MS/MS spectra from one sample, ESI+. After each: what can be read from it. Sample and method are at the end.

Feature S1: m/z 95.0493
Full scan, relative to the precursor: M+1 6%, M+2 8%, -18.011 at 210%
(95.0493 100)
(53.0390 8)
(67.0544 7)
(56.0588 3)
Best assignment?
The ion is C6H7O+. Possibly formed in the source. Retention time: 11.2 min. Collision energy 30.
Annotated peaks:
95.0493 C6H7O+ (precursor)
67.0544 C5H7+ loss of CO
53.0390 C4H5+ loss of C2H2O

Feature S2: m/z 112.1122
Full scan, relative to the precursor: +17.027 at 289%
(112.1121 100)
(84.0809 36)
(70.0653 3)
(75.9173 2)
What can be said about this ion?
The ion is C7H14N+. Retention time: 11.2 min. Collision energy 30.
Annotated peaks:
112.1121 C7H14N+ (precursor)
84.0809 C5H10N+ loss of C2H4
70.0653 C4H8N+ loss of C3H6

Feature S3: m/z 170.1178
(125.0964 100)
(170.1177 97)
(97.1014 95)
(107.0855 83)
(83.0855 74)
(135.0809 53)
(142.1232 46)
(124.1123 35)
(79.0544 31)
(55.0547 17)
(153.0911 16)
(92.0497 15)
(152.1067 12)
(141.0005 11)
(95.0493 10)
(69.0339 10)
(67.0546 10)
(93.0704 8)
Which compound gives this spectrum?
The ion is C9H16NO2+. Retention time: 11.2 min. Collision energy 30.
Chance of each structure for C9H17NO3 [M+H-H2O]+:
9-amino-9-oxononanoic acid, NC(=O)CCCCCCCC(=O)O, p=0.10
other, p=0.90
Annotated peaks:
170.1177 C9H16NO2+ (precursor)
153.0911 C9H13O2+ loss of NH3
152.1067 C9H14NO+ loss of H2O
142.1232 C8H16NO+ loss of CO
135.0809 C9H11O+ loss of H2O + NH3
125.0964 C8H13O+ loss of CH3NO
124.1123 C8H14N+ loss of CH2O2
107.0855 C8H11+ loss of CH5NO2
97.1014 C7H13+ loss of C2H3NO2
95.0493 C6H7O+ loss of C3H9NO
93.0704 C7H9+ loss of C2H7NO2
92.0497 C6H6N+ loss of C3H10O2
83.0855 C6H11+ loss of C3H5NO2
79.0544 C6H7+ loss of C3H9NO2
69.0339 C4H5O+ loss of C5H11NO
67.0546 C5H7+ loss of C4H9NO2
55.0547 C4H7+ loss of C5H9NO2

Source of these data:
Organism or sample type: Arabidopsis thaliana
Mass spectrometer: Thermo Q Exactive HF hybrid Orbitrap
Material: plant tissue
Method: HILIC amide, positive mode
Dataset: Arabidopsis Nit1 knockout metabolomics
